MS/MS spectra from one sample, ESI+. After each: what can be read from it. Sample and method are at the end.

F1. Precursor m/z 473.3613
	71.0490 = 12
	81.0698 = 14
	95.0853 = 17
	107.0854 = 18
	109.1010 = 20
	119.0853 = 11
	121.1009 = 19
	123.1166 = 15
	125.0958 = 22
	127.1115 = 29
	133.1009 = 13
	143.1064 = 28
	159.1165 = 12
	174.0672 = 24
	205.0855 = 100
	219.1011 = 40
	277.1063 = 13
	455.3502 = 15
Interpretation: The ion is C30H49O4+. Elutes at 303 s.
Assigned peaks: m/z 71.0490 C4H7O+; m/z 81.0698 C6H9+; m/z 95.0853 C7H11+; m/z 107.0854 C8H11+; m/z 109.1010 C8H13+; m/z 119.0853 C9H11+; m/z 123.1166 C9H15+; m/z 125.0958 C8H13O+; m/z 127.1115 C8H15O+; m/z 133.1009 C10H13+; m/z 143.1064 C8H15O2+; m/z 159.1165 C12H15+; m/z 174.0672 C11H10O2+•; m/z 205.0855 C12H13O3+; m/z 219.1011 C13H15O3+; m/z 455.3502 C30H47O3+ loss of H2O

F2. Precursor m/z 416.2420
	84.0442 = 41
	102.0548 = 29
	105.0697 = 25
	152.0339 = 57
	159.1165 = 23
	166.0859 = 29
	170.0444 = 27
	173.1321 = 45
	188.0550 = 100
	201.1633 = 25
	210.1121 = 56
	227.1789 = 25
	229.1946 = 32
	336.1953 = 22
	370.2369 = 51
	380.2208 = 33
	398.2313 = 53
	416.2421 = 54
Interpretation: Ion C24H34NO5+, likely [M+H]+ of C24H33NO5; structure open. Elutes at 304 s.
Assigned peaks: m/z 84.0442 C4H6NO+; m/z 102.0548 C4H8NO2+; m/z 105.0697 C8H9+; m/z 152.0339 C7H6NO3+; m/z 159.1165 C12H15+; m/z 166.0859 C9H12NO2+; m/z 170.0444 C7H8NO4+; m/z 173.1321 C13H17+; m/z 188.0550 C7H10NO5+; m/z 201.1633 C15H21+; m/z 210.1121 C11H16NO3+; m/z 227.1789 C17H23+; m/z 229.1946 C17H25+; m/z 336.1953 C22H26NO2+ loss of C2H8O3; m/z 370.2369 C23H32NO3+ loss of CH2O2; m/z 380.2208 C24H30NO3+ loss of 2 H2O; m/z 398.2313 C24H32NO4+ loss of H2O; m/z 416.2421 precursor

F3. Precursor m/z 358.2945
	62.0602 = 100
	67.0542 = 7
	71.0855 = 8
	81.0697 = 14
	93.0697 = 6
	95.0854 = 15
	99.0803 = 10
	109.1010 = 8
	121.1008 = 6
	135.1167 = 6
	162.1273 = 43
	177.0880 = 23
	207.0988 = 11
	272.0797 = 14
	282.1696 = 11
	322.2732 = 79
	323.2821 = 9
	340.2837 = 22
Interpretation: The ion is C20H40NO4+. Elutes at 304 s.
Assigned peaks: m/z 62.0602 C2H8NO+; m/z 67.0542 C5H7+; m/z 71.0855 C5H11+; m/z 81.0697 C6H9+; m/z 93.0697 C7H9+; m/z 95.0854 C7H11+; m/z 99.0803 C6H11O+; m/z 109.1010 C8H13+; m/z 135.1167 C10H15+; m/z 162.1273 C11H16N+; m/z 322.2732 C20H36NO2+ loss of 2 H2O; m/z 340.2837 C20H38NO3+ loss of H2O

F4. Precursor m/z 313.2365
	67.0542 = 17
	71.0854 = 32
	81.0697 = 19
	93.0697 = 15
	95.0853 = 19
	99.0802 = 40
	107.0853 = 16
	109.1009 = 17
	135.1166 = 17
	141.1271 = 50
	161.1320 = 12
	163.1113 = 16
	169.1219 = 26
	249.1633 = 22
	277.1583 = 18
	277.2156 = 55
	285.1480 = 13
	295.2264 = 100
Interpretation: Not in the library, but it fragments like FA 18:2;O offset by +15.9949 = +O. Likely C18H32O4, observed as [M+H]+. The link is tentative. Elutes at 305 s.
Assigned peaks: m/z 67.0542 C5H7+; m/z 71.0854 C5H11+; m/z 81.0697 C6H9+; m/z 93.0697 C7H9+; m/z 95.0853 C7H11+; m/z 99.0802 C6H11O+; m/z 107.0853 C8H11+; m/z 109.1009 C8H13+; m/z 135.1166 C10H15+; m/z 161.1320 C12H17+; m/z 163.1113 C11H15O+; m/z 169.1219 C10H17O2+; m/z 277.2156 C18H29O2+ loss of 2 H2O; m/z 295.2264 C18H31O3+ loss of H2O

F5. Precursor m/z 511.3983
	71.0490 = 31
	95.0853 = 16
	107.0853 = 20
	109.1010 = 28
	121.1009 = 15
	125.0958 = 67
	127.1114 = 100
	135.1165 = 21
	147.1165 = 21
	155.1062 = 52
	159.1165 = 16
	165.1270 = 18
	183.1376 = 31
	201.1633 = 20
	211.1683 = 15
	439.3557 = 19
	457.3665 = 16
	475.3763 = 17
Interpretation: Ion C30H55O6+, likely [M+H]+ of C30H54O6; structure open. Elutes at 307 s.
Assigned peaks: m/z 71.0490 C4H7O+; m/z 95.0853 C7H11+; m/z 107.0853 C8H11+; m/z 109.1010 C8H13+; m/z 125.0958 C8H13O+; m/z 127.1114 C8H15O+; m/z 135.1165 C10H15+; m/z 147.1165 C11H15+; m/z 155.1062 C9H15O2+; m/z 159.1165 C12H15+; m/z 165.1270 C11H17O+; m/z 183.1376 C11H19O2+; m/z 201.1633 C15H21+; m/z 211.1683 C13H23O2+; m/z 439.3557 C30H47O2+ loss of H8O4; m/z 457.3665 C30H49O3+ loss of 3 H2O; m/z 475.3763 C30H51O4+ loss of 2 H2O

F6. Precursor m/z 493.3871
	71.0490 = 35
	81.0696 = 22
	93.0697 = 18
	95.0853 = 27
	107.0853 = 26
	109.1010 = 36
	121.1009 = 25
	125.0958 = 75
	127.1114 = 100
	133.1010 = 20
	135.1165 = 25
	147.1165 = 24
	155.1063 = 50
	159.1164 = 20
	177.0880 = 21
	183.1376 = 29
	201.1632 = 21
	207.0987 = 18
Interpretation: Ion C30H53O5+, likely [M+H]+ of C30H52O5; structure open. Class: Prenol lipids. Elutes at 308 s.
Assigned peaks: m/z 71.0490 C4H7O+; m/z 81.0696 C6H9+; m/z 93.0697 C7H9+; m/z 95.0853 C7H11+; m/z 107.0853 C8H11+; m/z 109.1010 C8H13+; m/z 125.0958 C8H13O+; m/z 127.1114 C8H15O+; m/z 133.1010 C10H13+; m/z 135.1165 C10H15+; m/z 147.1165 C11H15+; m/z 155.1063 C9H15O2+; m/z 159.1164 C12H15+; m/z 183.1376 C11H19O2+; m/z 201.1632 C15H21+

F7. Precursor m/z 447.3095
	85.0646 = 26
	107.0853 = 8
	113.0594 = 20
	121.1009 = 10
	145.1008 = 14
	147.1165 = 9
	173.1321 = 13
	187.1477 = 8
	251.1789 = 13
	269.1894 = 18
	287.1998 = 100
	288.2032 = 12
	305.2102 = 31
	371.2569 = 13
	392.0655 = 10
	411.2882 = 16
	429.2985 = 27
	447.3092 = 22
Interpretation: The ion is C27H43O5+. Elutes at 309 s.
Assigned peaks: m/z 85.0646 C5H9O+; m/z 107.0853 C8H11+; m/z 113.0594 C6H9O2+; m/z 145.1008 C11H13+; m/z 147.1165 C11H15+; m/z 173.1321 C13H17+; m/z 187.1477 C14H19+; m/z 269.1894 C19H25O+; m/z 287.1998 C19H27O2+; m/z 305.2102 C19H29O3+; m/z 371.2569 C24H35O3+ loss of C3H8O2; m/z 411.2882 C27H39O3+ loss of 2 H2O; m/z 429.2985 C27H41O4+ loss of H2O; m/z 447.3092 precursor

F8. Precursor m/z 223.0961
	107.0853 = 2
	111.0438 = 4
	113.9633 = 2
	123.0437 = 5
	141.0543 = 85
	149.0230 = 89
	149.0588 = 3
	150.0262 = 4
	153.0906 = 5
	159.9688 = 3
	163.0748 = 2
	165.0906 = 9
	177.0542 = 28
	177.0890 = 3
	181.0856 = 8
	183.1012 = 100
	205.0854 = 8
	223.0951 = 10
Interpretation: The ion is C12H15O4+. Elutes at 311 s.
Assigned peaks: m/z 123.0437 C7H7O2+; m/z 141.0543 C7H9O3+ loss of C5H6O; m/z 149.0230 C8H5O3+ loss of C4H10O; m/z 153.0906 C9H13O2+ loss of C3H2O2; m/z 165.0906 C10H13O2+ loss of C2H2O2; m/z 177.0542 C10H9O3+ loss of C2H6O; m/z 181.0856 C10H13O3+ loss of C2H2O; m/z 205.0854 C12H13O3+ loss of H2O; m/z 223.0951 precursor

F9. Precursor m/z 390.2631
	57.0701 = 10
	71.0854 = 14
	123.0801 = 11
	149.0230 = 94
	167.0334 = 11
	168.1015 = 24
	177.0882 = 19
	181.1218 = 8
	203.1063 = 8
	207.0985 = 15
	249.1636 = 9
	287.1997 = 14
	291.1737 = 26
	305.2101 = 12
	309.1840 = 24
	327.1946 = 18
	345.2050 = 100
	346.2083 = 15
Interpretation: The ion is C23H36NO4+. Elutes at 313 s.
Assigned peaks: m/z 57.0701 C4H9+; m/z 71.0854 C5H11+; m/z 123.0801 C8H11O+; m/z 149.0230 C8H5O3+; m/z 167.0334 C8H7O4+; m/z 168.1015 C9H14NO2+; m/z 181.1218 C11H17O2+; m/z 203.1063 C13H15O2+; m/z 287.1997 C19H27O2+; m/z 291.1737 C21H23O+ loss of C2H13NO3; m/z 305.2101 C19H29O3+ loss of C4H7NO; m/z 309.1840 C21H25O2+ loss of C2H11NO2; m/z 327.1946 C21H27O3+ loss of C2H9NO; m/z 345.2050 C21H29O4+ loss of C2H7N

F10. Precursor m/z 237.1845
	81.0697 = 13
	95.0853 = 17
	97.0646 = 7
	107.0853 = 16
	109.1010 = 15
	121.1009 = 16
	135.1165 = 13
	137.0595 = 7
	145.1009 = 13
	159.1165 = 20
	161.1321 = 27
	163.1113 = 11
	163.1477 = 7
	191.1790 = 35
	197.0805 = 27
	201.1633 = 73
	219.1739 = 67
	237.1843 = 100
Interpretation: The ion is C15H25O2+. Elutes at 316 s.
Assigned peaks: m/z 81.0697 C6H9+; m/z 95.0853 C7H11+; m/z 97.0646 C6H9O+; m/z 107.0853 C8H11+; m/z 109.1010 C8H13+; m/z 135.1165 C10H15+; m/z 137.0595 C8H9O2+; m/z 159.1165 C12H15+ loss of C3H10O2; m/z 161.1321 C12H17+ loss of C3H8O2; m/z 163.1113 C11H15O+ loss of C4H10O; m/z 163.1477 C12H19+ loss of C3H6O2; m/z 191.1790 C14H23+ loss of CH2O2; m/z 201.1633 C15H21+ loss of 2 H2O; m/z 219.1739 C15H23O+ loss of H2O; m/z 237.1843 precursor

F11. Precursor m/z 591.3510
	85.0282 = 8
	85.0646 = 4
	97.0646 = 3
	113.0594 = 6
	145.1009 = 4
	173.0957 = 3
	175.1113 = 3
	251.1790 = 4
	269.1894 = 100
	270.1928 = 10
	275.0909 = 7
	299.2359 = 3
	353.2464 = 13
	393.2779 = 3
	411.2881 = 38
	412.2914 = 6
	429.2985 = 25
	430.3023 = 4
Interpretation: Ion C33H51O9+, likely [M+H]+ of C33H50O9; structure open. Class: Steroids and steroid derivatives. Elutes at 316 s.
Assigned peaks: m/z 85.0282 C4H5O2+; m/z 85.0646 C5H9O+; m/z 113.0594 C6H9O2+; m/z 145.1009 C11H13+; m/z 269.1894 C19H25O+; m/z 275.0909 C15H15O5+; m/z 353.2464 C24H33O2+; m/z 411.2881 C27H39O3+; m/z 429.2985 C27H41O4+

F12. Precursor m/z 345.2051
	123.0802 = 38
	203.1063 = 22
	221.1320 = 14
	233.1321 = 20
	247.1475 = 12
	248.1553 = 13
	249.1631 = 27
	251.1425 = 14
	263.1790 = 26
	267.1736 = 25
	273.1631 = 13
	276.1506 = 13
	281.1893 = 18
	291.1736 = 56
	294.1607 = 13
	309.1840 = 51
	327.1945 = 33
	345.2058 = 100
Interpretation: The ion is C21H29O4+. Elutes at 317 s.
Assigned peaks: m/z 123.0802 C8H11O+; m/z 203.1063 C13H15O2+; m/z 233.1321 C18H17+; m/z 247.1475 C19H19+ loss of C2H10O4; m/z 248.1553 C19H20+•; m/z 249.1631 C19H21+ loss of C2H8O4; m/z 251.1425 C18H19O+ loss of C3H10O3; m/z 263.1790 C20H23+ loss of CH6O4; m/z 267.1736 C19H23O+ loss of C2H6O3; m/z 273.1631 C21H21+ loss of H8O4; m/z 276.1506 C20H20O+•; m/z 281.1893 C20H25O+ loss of CH2O2 + H2O; m/z 291.1736 C21H23O+ loss of 3 H2O; m/z 294.1607 C20H22O2+•; m/z 309.1840 C21H25O2+ loss of 2 H2O; m/z 327.1945 C21H27O3+ loss of H2O; m/z 345.2058 precursor

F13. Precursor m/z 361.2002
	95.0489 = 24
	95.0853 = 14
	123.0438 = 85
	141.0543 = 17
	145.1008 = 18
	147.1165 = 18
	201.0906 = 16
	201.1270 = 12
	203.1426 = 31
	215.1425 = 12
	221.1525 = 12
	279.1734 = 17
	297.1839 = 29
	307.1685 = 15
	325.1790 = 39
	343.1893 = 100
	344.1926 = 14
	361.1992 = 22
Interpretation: The ion is C21H29O5+. Class: Prenol lipids. Elutes at 319 s.
Assigned peaks: m/z 95.0489 C6H7O+; m/z 95.0853 C7H11+; m/z 123.0438 C7H7O2+; m/z 141.0543 C7H9O3+; m/z 145.1008 C11H13+; m/z 147.1165 C11H15+; m/z 201.0906 C13H13O2+; m/z 201.1270 C14H17O+; m/z 203.1426 C14H19O+; m/z 215.1425 C15H19O+; m/z 221.1525 C14H21O2+; m/z 279.1734 C20H23O+ loss of CH6O4; m/z 297.1839 C20H25O2+ loss of CH2O2 + H2O; m/z 307.1685 C21H23O2+ loss of 3 H2O; m/z 325.1790 C21H25O3+ loss of 2 H2O; m/z 343.1893 C21H27O4+ loss of H2O; m/z 361.1992 precursor

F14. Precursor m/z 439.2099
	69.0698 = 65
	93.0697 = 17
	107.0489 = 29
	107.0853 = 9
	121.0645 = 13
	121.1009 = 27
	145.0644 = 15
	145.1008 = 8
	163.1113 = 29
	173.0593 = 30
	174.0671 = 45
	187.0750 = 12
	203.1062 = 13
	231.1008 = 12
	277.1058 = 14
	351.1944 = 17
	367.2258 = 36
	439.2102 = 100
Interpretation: The ion is C26H31O6+. Elutes at 319 s.
Assigned peaks: m/z 69.0698 C5H9+; m/z 93.0697 C7H9+; m/z 107.0489 C7H7O+; m/z 107.0853 C8H11+; m/z 121.0645 C8H9O+; m/z 145.0644 C10H9O+; m/z 145.1008 C11H13+; m/z 163.1113 C11H15O+; m/z 173.0593 C11H9O2+; m/z 174.0671 C11H10O2+•; m/z 187.0750 C12H11O2+; m/z 203.1062 C13H15O2+; m/z 231.1008 C14H15O3+; m/z 277.1058 C15H17O5+; m/z 351.1944 C23H27O3+ loss of C3H4O3; m/z 367.2258 C24H31O3+ loss of C2O3; m/z 439.2102 precursor

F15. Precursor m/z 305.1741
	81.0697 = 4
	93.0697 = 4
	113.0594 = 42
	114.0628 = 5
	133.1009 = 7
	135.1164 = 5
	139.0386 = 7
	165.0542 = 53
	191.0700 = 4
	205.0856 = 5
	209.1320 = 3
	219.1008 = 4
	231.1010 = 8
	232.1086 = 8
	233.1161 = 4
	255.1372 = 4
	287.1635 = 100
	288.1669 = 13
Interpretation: The ion is C18H25O4+. Elutes at 320 s.
Assigned peaks: m/z 81.0697 C6H9+; m/z 113.0594 C6H9O2+; m/z 133.1009 C10H13+; m/z 135.1164 C10H15+; m/z 139.0386 C7H7O3+; m/z 165.0542 C9H9O3+; m/z 205.0856 C12H13O3+; m/z 231.1010 C14H15O3+ loss of C4H10O; m/z 233.1161 C14H17O3+ loss of C4H8O; m/z 287.1635 C18H23O3+ loss of H2O

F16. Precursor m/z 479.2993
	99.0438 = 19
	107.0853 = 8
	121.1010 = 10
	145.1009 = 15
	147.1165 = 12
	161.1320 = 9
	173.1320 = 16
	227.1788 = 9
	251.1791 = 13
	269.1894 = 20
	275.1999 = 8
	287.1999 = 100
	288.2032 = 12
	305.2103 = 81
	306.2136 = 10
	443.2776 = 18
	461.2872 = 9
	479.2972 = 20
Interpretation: The ion is C27H43O7+. Elutes at 323 s.
Assigned peaks: m/z 99.0438 C5H7O2+; m/z 107.0853 C8H11+; m/z 145.1009 C11H13+; m/z 147.1165 C11H15+; m/z 161.1320 C12H17+; m/z 173.1320 C13H17+; m/z 227.1788 C17H23+; m/z 251.1791 C19H23+; m/z 269.1894 C19H25O+; m/z 275.1999 C18H27O2+; m/z 287.1999 C19H27O2+; m/z 305.2103 C19H29O3+; m/z 443.2776 C27H39O5+ loss of 2 H2O; m/z 461.2872 C27H41O6+ loss of H2O; m/z 479.2972 precursor

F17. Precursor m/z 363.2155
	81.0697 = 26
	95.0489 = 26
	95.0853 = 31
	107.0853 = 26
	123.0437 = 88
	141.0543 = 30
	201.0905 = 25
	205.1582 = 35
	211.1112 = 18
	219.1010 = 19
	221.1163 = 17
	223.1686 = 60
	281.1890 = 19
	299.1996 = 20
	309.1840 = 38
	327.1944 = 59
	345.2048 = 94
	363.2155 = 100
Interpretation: The ion is C21H31O5+. Elutes at 323 s.
Assigned peaks: m/z 81.0697 C6H9+; m/z 95.0489 C6H7O+; m/z 95.0853 C7H11+; m/z 107.0853 C8H11+; m/z 123.0437 C7H7O2+; m/z 141.0543 C7H9O3+; m/z 201.0905 C13H13O2+; m/z 205.1582 C14H21O+; m/z 219.1010 C13H15O3+; m/z 221.1163 C13H17O3+; m/z 223.1686 C14H23O2+; m/z 281.1890 C20H25O+ loss of CH6O4; m/z 299.1996 C20H27O2+ loss of CH2O2 + H2O; m/z 309.1840 C21H25O2+ loss of 3 H2O; m/z 327.1944 C21H27O3+ loss of 2 H2O; m/z 345.2048 C21H29O4+ loss of H2O; m/z 363.2155 precursor

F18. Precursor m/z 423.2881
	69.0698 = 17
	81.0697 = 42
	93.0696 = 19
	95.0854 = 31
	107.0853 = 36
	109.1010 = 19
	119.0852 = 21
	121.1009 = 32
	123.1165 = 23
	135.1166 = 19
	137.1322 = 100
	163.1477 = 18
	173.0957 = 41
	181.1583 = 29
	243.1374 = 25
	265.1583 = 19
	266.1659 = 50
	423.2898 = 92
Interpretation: Ion formula probably C28H39O3+. Elutes at 325 s.
Assigned peaks: m/z 69.0698 C5H9+; m/z 81.0697 C6H9+; m/z 93.0696 C7H9+; m/z 95.0854 C7H11+; m/z 107.0853 C8H11+; m/z 109.1010 C8H13+; m/z 119.0852 C9H11+; m/z 123.1165 C9H15+; m/z 135.1166 C10H15+; m/z 137.1322 C10H17+; m/z 163.1477 C12H19+; m/z 173.0957 C12H13O+; m/z 181.1583 C12H21O+; m/z 243.1374 C16H19O2+; m/z 265.1583 C19H21O+; m/z 266.1659 C19H22O+•; m/z 423.2898 precursor

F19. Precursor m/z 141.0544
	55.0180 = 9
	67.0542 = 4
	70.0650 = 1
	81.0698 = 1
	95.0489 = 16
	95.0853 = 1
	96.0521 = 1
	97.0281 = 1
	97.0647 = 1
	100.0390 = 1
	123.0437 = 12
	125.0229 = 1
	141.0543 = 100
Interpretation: The ion is C7H9O3+. Elutes at 327 s.
Assigned peaks: m/z 55.0180 C3H3O+ loss of C4H6O2; m/z 67.0542 C5H7+ loss of C2H2O3; m/z 95.0489 C6H7O+ loss of CH2O2; m/z 97.0647 C6H9O+ loss of CO2; m/z 123.0437 C7H7O2+ loss of H2O; m/z 125.0229 C6H5O3+ loss of CH4; m/z 141.0543 precursor

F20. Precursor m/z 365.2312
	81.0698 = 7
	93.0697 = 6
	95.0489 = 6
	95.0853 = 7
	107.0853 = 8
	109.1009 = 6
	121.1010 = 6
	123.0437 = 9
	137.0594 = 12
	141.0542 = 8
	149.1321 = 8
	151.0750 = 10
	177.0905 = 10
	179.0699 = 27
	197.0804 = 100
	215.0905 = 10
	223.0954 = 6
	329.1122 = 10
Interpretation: The ion is C21H33O5+. Elutes at 328 s.
Assigned peaks: m/z 81.0698 C6H9+; m/z 93.0697 C7H9+; m/z 95.0489 C6H7O+; m/z 95.0853 C7H11+; m/z 107.0853 C8H11+; m/z 109.1009 C8H13+; m/z 123.0437 C7H7O2+; m/z 137.0594 C8H9O2+; m/z 141.0542 C7H9O3+; m/z 149.1321 C11H17+; m/z 151.0750 C9H11O2+; m/z 177.0905 C11H13O2+; m/z 179.0699 C10H11O3+; m/z 197.0804 C10H13O4+; m/z 215.0905 C10H15O5+; m/z 223.0954 C12H15O4+

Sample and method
Species: Alternaria
Instrument: Q Exactive
Study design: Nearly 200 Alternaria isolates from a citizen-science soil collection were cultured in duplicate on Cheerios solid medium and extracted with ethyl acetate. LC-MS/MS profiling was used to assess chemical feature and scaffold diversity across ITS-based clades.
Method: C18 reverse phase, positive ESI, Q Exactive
Material: fungal culture extract
Extract: ethyl acetate
Time: 3 weeks
Dataset: Chemical and Genetic Fungal Diversity
